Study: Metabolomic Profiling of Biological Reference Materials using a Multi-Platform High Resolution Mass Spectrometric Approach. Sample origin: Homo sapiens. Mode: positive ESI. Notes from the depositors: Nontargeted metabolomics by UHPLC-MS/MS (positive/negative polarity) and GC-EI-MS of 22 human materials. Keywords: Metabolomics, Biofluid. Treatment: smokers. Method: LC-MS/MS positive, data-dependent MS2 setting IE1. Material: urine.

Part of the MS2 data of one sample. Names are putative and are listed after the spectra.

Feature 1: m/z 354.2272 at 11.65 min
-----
354.2275:1000 = C19H32NO5+ precursor
85.0283:276 = C4H5O2+
133.1009:142 = C10H13+
274.1435:140 = C16H20NO3+
60.0810:124 = C3H10N+
175.1110:79 = C12H15O+
121.1010:51 = C9H13+
145.0499:50 = C6H9O4+
193.1218:47 = C12H17O2+
105.0703:47 = C8H9+
189.0541:45 = C11H9O3+
147.1164:38 = C11H15+
95.0856:36 = C7H11+
93.0700:36 = C7H9+
107.0859:33 = C8H11+
101.0455:32
89.0097:28
-----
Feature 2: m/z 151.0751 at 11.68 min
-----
151.0752:1000 = C9H11O2+ precursor
123.0803:246 = C8H11O+
133.1011:220
95.0854:193 = C7H11+
107.0854:147 = C8H11+
105.0698:140 = C8H9+
81.0698:102 = C6H9+
91.0541:91 = C7H7+
67.0543:84 = C5H7+
93.0698:83 = C7H9+
109.1010:67
109.0647:48 = C7H9O+
128.0189:47
79.0542:46 = C6H7+
95.0489:46 = C6H7O+
123.1166:27
69.0334:23 = C4H5O+
119.0491:20 = C8H7O+
-----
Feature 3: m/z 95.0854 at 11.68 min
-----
95.0854:1000 = C7H11+ precursor
67.0543:658 = C5H7+
55.0545:221 = C4H7+
93.0698:118
72.0278:37
65.0387:25
53.0389:25
91.0543:18
81.0331:16
-----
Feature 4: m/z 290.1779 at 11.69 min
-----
94.0321:1000 = C2H8NOS+
77.0055:704 = C2H5OS+
290.1768:130 = C14H28NO3S+ precursor
76.0215:101 = C2H6NS+
85.0284:73 = C4H5O2+
272.1678:35
86.0317:34
87.0327:28
109.1012:27
130.0498:27
95.0852:26
231.1496:23
244.1344:23
272.0914:22
272.2089:20
-----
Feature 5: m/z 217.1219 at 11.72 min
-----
217.1221:1000 = C14H17O2+ precursor
159.0803:160 = C11H11O+
157.1012:145 = C12H13+
171.1166:138 = C13H15+
199.1118:126 = C14H15O+
189.1277:99 = C13H17O+
175.1120:81 = C12H15O+
85.0648:58 = C5H9O+
131.0854:39 = C10H11+
147.0805:38 = C10H11O+
199.1490:36
143.0855:35 = C11H11+
129.0695:32 = C10H9+
107.0855:31 = C8H11+
189.0898:27
133.1012:26 = C10H13+
181.1016:24 = C14H13+
175.0751:24 = C11H11O2+
-----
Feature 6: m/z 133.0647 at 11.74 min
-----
133.0647:1000 = C9H9O+ precursor
105.0698:605 = C8H9+
123.0804:288
79.0542:223 = C6H7+
91.0542:134 = C7H7+
103.0542:108 = C8H7+
131.0854:26
95.0492:25 = C6H7O+
53.0389:21
55.0545:18
88.0215:15
-----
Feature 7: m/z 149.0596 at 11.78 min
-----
149.0597:1000 = C9H9O2+ precursor
93.0698:909 = C7H9+
121.0648:712 = C8H9O+
91.0541:556 = C7H7+
107.0855:511
121.1011:320
81.0698:273
55.0182:271 = C3H3O+
79.0542:212 = C6H7+
121.0284:177 = C7H5O2+
95.0493:150 = C6H7O+
131.0854:142
103.0539:105 = C8H7+
105.0697:98 = C8H9+
67.0544:89 = C5H7+
53.0389:86 = C4H5+
69.0699:78
55.0545:52
-----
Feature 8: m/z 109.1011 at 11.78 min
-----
109.1012:1000 = C8H13+ precursor
67.0544:907 = C5H7+
81.0699:305 = C6H9+
79.0542:77 = C6H7+
55.0547:56 = C4H7+
69.0700:39 = C5H9+
107.0853:34
81.0336:31
53.0389:27
65.0388:19
-----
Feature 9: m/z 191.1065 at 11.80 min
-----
191.1065:1000 = C12H15O2+ precursor
173.0960:355 = C12H13O+
145.1011:314 = C11H13+
107.0491:210 = C7H7O+
131.0854:143 = C10H11+
163.1116:138 = C11H15O+
95.0490:102 = C6H7O+
155.0854:87 = C12H11+
97.0646:76 = C6H9O+
147.0807:56 = C10H11O+
91.0542:49 = C7H7+
121.1010:49 = C9H13+
67.0544:41 = C5H7+
145.0646:38 = C10H9O+
117.0699:38 = C9H9+
149.0959:34 = C10H13O+
79.0542:33 = C6H7+
123.0437:32 = C7H7O2+
-----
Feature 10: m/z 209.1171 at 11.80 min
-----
209.1165:1000 = C12H17O3+ precursor
95.0491:587 = C6H7O+
191.1066:493 = C12H15O2+
163.1117:441 = C11H15O+
69.0699:292 = C5H9+
123.0439:253 = C7H7O2+
145.1012:203 = C11H13+
173.0961:188 = C12H13O+
149.0961:170 = C10H13O+
67.0544:164 = C5H7+
97.0648:163 = C6H9O+
131.0854:107 = C10H11+
121.1012:86 = C9H13+
147.0799:85 = C10H11O+
79.0542:83 = C6H7+
135.1173:77 = C10H15+
149.1325:75
155.0851:74 = C12H11+
-----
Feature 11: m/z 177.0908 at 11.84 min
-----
177.0905:1000 = C11H13O2+ precursor
149.0961:520 = C10H13O+
131.0855:458 = C10H11+
117.0698:446 = C9H9+
107.0853:229 = C8H11+
159.0803:200 = C11H11O+
135.0804:146 = C9H11O+
93.0698:143 = C7H9+
121.1012:141 = C9H13+
133.1012:132 = C10H13+
159.1164:124
121.0649:115 = C8H9O+
133.0646:84 = C9H9O+
79.0542:80 = C6H7+
145.0283:73
91.0538:73 = C7H7+
105.0696:71 = C8H9+
135.1166:62
-----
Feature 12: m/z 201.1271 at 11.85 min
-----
201.1274:1000 = C14H17O+ precursor
183.1167:260 = C14H15+
159.1169:244 = C12H15+
145.1012:203 = C11H13+
145.0647:146 = C10H9O+
159.0802:108 = C11H11O+
173.1321:102 = C13H17+
131.0856:77 = C10H11+
157.1013:72 = C12H13+
143.0854:69 = C11H11+
81.0699:68 = C6H9+
105.0698:63 = C8H9+
101.0233:61
95.0856:55 = C7H11+
107.0855:49 = C8H11+
117.0695:49 = C9H9+
173.0958:44 = C12H13O+
119.0855:38 = C9H11+
-----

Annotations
1 (354.2272): CAR 12:3;O, C19H31NO5, [M+H]+; acylcarnitine by its class-specific fragments.
2 (151.0751): The ion is C9H11O2+.
3 (95.0854): The ion is C7H11+.
4 (290.1779): Formula C14H27NO3S ([M+H]+), rings plus double bonds: 2. No structure assigned.
5 (217.1219): The ion is C14H17O2+.
6 (133.0647): The ion is C9H9O+.
7 (149.0596): The ion is C9H9O2+.
8 (109.1011): The ion is C8H13+. Possibly formed in the source.
9 (191.1065): The ion is C12H15O2+. Co-elutes with 10, which gives this ion as a fragment: possibly formed in the source.
10 (209.1171): The ion is C12H17O3+.
11 (177.0908): The ion is C11H13O2+.
12 (201.1271): The ion is C14H17O+.
